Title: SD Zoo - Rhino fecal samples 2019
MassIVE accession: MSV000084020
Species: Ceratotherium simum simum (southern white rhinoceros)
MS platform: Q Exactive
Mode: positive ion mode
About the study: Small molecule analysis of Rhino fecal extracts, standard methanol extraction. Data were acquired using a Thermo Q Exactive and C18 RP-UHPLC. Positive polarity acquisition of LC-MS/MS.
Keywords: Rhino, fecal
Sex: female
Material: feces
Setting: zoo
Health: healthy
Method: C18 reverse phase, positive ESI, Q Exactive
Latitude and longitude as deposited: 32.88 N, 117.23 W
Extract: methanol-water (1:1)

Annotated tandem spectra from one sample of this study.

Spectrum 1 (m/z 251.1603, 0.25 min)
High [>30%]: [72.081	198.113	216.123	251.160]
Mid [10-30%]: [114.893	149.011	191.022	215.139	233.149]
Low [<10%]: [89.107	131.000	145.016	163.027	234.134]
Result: Peaks explained: 216.123 C10H18NO4+, 198.113 C10H16NO3+, 72.081 C4H10N+. Ion C10H23N2O5+, likely [M+H]+ of C10H22N2O5; structure open. Class: Organooxygen compounds. Estimated probability 0.96.
Chance of each structure for C10H22N2O5 [M+H]+: NCCCCNCC(=O)C(O)C(O)C(O)CO (in silico): 0.05; NCCCCNC1C(O)OC(CO)C(O)C1O (in silico): 0.04; NCCCCNCC1(O)OC(CO)C(O)C1O (in silico): 0.04; NCCCCNC(C=O)C(O)C(O)C(O)CO (in silico): 0.03; none of these: 0.84

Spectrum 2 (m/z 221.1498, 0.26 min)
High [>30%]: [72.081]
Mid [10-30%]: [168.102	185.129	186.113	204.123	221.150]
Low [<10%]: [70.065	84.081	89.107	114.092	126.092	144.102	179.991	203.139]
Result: Peaks explained: 204.123 C9H18NO4+, 186.113 C9H16NO3+, 168.102 C9H14NO2+, 72.081 C4H10N+. The ion is C9H21N2O4+. Class: Organooxygen compounds. Estimated probability 0.99.

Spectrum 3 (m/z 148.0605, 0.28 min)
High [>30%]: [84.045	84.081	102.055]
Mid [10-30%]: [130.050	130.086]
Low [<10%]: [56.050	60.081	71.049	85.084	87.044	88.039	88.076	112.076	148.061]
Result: C5H9NO4, [M+H]+: glutamic acid or an isomer (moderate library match). NC(CCC(=O)O)C(=O)O. Belongs to Organic acids and derivatives > Carboxylic acids and derivatives.

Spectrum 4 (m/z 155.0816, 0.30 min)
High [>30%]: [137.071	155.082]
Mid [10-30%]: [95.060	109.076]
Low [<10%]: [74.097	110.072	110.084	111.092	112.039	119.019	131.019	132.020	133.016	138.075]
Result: Assigned ions: 137.071 C7H9N2O+, 112.039 C5H6NO2+, 109.076 C6H9N2+, 95.060 C5H7N2+. Ion C7H11N2O2+, likely [M+H]+ of C7H10N2O2; structure open. Estimated probability 0.98.
Chance of each structure for C7H10N2O2 [M+H]+: 3-(1-methylimidazol-4-yl)propanoic acid, Cn1cnc(CCC(=O)O)c1: 0.10; none of these: 0.90

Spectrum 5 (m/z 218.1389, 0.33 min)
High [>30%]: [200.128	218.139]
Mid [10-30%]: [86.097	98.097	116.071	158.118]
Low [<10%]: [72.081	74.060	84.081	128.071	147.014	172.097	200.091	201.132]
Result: Peaks explained: 200.128 C10H18NO3+, 158.118 C8H16NO2+, 116.071 C5H10NO2+, 86.097 C5H12N+. The ion is C10H20NO4+. Estimated probability 1.00.

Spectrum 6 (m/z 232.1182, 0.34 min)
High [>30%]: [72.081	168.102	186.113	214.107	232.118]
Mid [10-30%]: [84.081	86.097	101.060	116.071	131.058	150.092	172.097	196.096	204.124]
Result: Fragment formulas: 214.107 C10H16NO4+, 196.096 C10H14NO3+, 186.113 C9H16NO3+, 168.102 C9H14NO2+, 86.097 C5H12N+, 72.081 C4H10N+. The ion is C10H18NO5+. Class: Carboxylic acids and derivatives. Estimated probability 0.99.

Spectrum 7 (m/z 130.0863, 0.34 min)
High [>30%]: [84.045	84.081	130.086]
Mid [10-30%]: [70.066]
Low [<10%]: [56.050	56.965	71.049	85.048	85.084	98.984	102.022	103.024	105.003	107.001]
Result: Main product ions: 84.081 C5H10N+, 84.045 C4H6NO+. The ion is C6H12NO2+. Class: Carboxylic acids and derivatives. Estimated probability 1.00.

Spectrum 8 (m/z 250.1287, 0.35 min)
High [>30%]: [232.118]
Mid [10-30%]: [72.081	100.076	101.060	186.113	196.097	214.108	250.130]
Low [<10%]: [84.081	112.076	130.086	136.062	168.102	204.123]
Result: Fragment formulas: 232.118 C10H18NO5+, 214.108 C10H16NO4+, 196.097 C10H14NO3+, 186.113 C9H16NO3+, 100.076 C5H10NO+, 72.081 C4H10N+. Ion C10H20NO6+, likely [M+H]+ of C10H19NO6; structure open. Estimated probability 0.93.
Chance of each structure for C10H19NO6 [M+H]+: CC(C)C(NCC1(O)OCC(O)C1O)C(=O)O (in silico): 0.12; CC(C)C(NCC(=O)C(O)C(O)CO)C(=O)O: 0.08; none of these: 0.80

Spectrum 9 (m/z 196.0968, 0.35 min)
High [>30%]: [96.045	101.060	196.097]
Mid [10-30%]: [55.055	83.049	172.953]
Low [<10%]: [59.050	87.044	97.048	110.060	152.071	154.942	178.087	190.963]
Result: Fragments: 101.060 C5H9O2+, 96.045 C5H6NO+, 55.055 C4H7+. The ion is C10H14NO3+. Estimated probability 0.99.

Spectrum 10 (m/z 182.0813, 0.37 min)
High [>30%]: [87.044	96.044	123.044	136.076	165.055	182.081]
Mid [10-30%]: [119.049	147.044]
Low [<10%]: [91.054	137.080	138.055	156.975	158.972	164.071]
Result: Assigned ions: 165.055 C9H9O3+, 147.044 C9H7O2+, 136.076 C8H10NO+, 123.044 C7H7O2+, 119.049 C8H7O+, 91.054 C7H7+. Level 3: C9H11NO3 | [M+H]+ | Tyrosine or isomer | NC(Cc1ccc(O)cc1)C(=O)O. Class: Organic acids and derivatives > Carboxylic acids and derivatives.

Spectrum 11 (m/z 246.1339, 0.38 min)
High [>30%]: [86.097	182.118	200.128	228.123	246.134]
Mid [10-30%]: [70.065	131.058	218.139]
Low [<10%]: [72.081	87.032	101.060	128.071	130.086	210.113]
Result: Assigned ions: 228.123 C11H18NO4+, 218.139 C10H20NO4+, 200.128 C10H18NO3+, 182.118 C10H16NO2+, 86.097 C5H12N+, 70.065 C4H8N+. The ion is C11H20NO5+. Class: Carboxylic acids and derivatives. Estimated probability 1.00.

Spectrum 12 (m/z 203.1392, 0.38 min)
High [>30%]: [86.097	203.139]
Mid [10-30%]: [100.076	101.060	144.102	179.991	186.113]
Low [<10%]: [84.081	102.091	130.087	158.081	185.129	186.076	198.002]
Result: Assigned ions: 186.113 C9H16NO3+, 86.097 C5H12N+. The ion is C9H19N2O3+. Estimated probability 0.99.

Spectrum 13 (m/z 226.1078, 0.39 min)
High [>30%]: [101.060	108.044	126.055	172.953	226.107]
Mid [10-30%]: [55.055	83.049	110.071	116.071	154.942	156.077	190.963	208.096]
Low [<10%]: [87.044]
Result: Fragment formulas: 126.055 C6H8NO2+, 101.060 C5H9O2+. The ion is C11H16NO4+. Estimated probability 0.99.
Chance of each structure for C11H15NO4 [M+H]+: 5-(3-hydroxy-2-methyl-4-oxo-1-pyridinyl)pentanoic acid, Cc1c(O)c(=O)ccn1CCCCC(=O)O: 0.18; none of these: 0.82

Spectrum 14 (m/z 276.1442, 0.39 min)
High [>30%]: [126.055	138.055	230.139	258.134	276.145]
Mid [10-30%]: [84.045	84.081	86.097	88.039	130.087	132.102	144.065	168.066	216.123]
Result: The ion is C12H22NO6+. Class: Carboxylic acids and derivatives. Estimated probability 1.00.
Chance of each structure for C12H23NO7 [M+H-H2O]+: CC(C)CC(NC(C=O)C(O)C(O)C(O)CO)C(=O)O: 0.25; CC(C)CC(NCC(=O)C(O)C(O)C(O)CO)C(=O)O: 0.06; none of these: 0.69

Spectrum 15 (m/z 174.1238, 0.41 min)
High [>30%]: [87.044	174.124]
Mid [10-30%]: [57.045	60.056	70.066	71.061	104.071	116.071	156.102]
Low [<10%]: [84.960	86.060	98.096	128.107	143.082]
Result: Fragment formulas: 87.044 C4H7O2+, 71.061 C3H7N2+, 70.066 C4H8N+. Ion C7H16N3O2+, likely [M+H]+ of C7H15N3O2; structure open. Class: Carboxylic acids and derivatives. Estimated probability 0.91.
Chance of each structure for C7H15N3O2 [M+H]+: CN=C(NC)NCCCC(=O)O (in silico): 0.21; none of these: 0.79

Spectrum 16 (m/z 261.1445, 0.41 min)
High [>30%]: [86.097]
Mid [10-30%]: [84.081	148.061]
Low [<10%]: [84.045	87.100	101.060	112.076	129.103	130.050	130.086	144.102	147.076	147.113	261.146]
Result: Ion C11H21N2O5+, likely [M+H]+ of C11H20N2O5; structure open. Class: Carboxylic acids and derivatives. Estimated probability 0.99.
Chance of each structure for C11H20N2O5 [M+H]+: Leu-Glu, CC(C)CC(N)C(=O)NC(CCC(=O)O)C(=O)O: 0.11; Isoleucylglutamate, CCC(C)C(N)C(=O)NC(CCC(=O)O)C(=O)O: 0.05; none of these: 0.84

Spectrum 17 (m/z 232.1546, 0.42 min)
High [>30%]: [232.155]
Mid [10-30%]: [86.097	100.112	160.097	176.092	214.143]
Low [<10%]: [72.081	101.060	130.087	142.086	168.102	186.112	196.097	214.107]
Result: Fragment formulas: 214.143 C11H20NO3+, 186.112 C9H16NO3+, 176.092 C7H14NO4+, 160.097 C7H14NO3+, 100.112 C6H14N+, 86.097 C5H12N+. The ion is C11H22NO4+. Estimated probability 0.99.

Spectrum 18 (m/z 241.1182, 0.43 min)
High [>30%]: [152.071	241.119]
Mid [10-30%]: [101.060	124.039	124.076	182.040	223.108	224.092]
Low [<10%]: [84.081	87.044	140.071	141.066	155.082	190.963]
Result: Main product ions: 224.092 C11H14NO4+, 223.108 C11H15N2O3+, 152.071 C8H10NO2+, 124.076 C7H10NO+, 124.039 C6H6NO2+, 101.060 C5H9O2+. The ion is C11H17N2O4+. Estimated probability 0.91.

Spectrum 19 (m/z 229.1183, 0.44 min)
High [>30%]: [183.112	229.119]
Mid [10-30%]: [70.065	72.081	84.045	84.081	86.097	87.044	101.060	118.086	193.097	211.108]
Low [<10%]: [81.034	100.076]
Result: Peaks explained: 183.112 C9H15N2O2+, 86.097 C5H12N+, 84.045 C4H6NO+, 72.081 C4H10N+. Ion C10H17N2O4+, likely [M+H]+ of C10H16N2O4; structure open. Class: Carboxylic acids and derivatives. Estimated probability 0.82.

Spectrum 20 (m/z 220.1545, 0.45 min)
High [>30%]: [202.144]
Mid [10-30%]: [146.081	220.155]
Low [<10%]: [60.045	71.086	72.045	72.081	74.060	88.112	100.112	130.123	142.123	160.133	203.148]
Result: Peaks explained: 202.144 C10H20NO3+, 142.123 C8H16NO+, 130.123 C7H16NO+, 100.112 C6H14N+, 72.045 C3H6NO+, 71.086 C5H11+. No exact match. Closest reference: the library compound, CCCC(C)NC(C=O)C(O)C(O)C(O)CO ([M+H]+ 250.1649), shifted by -30.0106 (-CH2O). So [M+H]+ of C10H21NO4. The scaffold is a hypothesis.

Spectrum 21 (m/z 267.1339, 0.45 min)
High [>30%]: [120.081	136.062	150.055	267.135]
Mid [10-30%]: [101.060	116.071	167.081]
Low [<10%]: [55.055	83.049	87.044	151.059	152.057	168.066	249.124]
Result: The ion is C13H19N2O4+. This ion alone may not settle the call. Estimated probability 0.95.

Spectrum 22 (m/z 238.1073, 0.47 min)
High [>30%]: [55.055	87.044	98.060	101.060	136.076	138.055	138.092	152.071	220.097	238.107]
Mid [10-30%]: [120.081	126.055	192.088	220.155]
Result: Main product ions: 138.092 C8H12NO+, 101.060 C5H9O2+. Best ion formula, uncertain: C12H16NO4+. Estimated probability 0.83.
Chance of each structure for C12H15NO4 [M+H]+: 4-(4-ethoxyanilino)-4-oxobutanoic acid, CCOc1ccc(NC(=O)CCC(=O)O)cc1: 0.13; none of these: 0.87

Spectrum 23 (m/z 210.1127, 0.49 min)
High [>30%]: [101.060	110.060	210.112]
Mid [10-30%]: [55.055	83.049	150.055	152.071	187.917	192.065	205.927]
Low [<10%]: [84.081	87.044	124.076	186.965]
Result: Fragment formulas: 152.071 C8H10NO2+, 150.055 C8H8NO2+, 110.060 C6H8NO+, 101.060 C5H9O2+, 83.049 C5H7O+, 55.055 C4H7+. The ion is C11H16NO3+. Estimated probability 0.99.
Chance of each structure for C11H15NO3 [M+H]+: 5-(4-methyl-2-oxo-1-pyridinyl)pentanoic acid, Cc1ccn(CCCCC(=O)O)c(=O)c1: 0.06; 5-(3-methyl-2-oxo-1-pyridinyl)pentanoic acid, Cc1cccn(CCCCC(=O)O)c1=O: 0.04; none of these: 0.90

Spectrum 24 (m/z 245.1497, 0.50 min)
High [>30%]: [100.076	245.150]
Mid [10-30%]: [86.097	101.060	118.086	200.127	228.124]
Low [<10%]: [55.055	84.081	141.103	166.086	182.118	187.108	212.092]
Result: The ion is C11H21N2O4+. Class: Carboxylic acids and derivatives. Estimated probability 1.00.

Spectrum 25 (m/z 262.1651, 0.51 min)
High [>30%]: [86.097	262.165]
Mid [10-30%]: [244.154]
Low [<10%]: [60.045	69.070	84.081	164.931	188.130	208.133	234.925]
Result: Assigned ions: 244.154 C12H22NO4+, 86.097 C5H12N+, 60.045 C2H6NO+. Ion C12H24NO5+, likely [M+H]+ of C12H23NO5; structure open. Estimated probability 0.74.

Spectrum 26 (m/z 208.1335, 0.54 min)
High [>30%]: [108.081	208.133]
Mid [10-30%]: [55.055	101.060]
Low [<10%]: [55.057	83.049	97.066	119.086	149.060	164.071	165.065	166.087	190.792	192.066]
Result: Assigned ions: 108.081 C7H10N+, 101.060 C5H9O2+. The ion is C12H18NO2+. Estimated probability 1.00.

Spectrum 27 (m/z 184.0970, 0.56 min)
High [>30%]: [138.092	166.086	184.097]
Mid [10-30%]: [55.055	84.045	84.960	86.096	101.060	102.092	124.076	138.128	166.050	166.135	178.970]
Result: Assigned ions: 166.086 C9H12NO2+, 138.092 C8H12NO+, 101.060 C5H9O2+. The ion is C9H14NO3+. Estimated probability 1.00.

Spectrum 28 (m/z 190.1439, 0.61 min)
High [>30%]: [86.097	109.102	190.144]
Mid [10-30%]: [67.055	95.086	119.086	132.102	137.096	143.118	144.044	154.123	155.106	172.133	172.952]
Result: The ion is C9H20NO3+. Estimated probability 1.00.

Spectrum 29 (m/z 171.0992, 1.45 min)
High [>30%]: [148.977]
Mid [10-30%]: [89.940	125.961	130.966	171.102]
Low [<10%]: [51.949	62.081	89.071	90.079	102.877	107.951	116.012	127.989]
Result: Unassigned.

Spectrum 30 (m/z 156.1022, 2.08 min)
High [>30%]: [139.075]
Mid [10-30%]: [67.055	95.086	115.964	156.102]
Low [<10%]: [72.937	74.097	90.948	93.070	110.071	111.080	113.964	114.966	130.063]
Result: The ion is C8H14NO2+. Estimated probability 0.99.
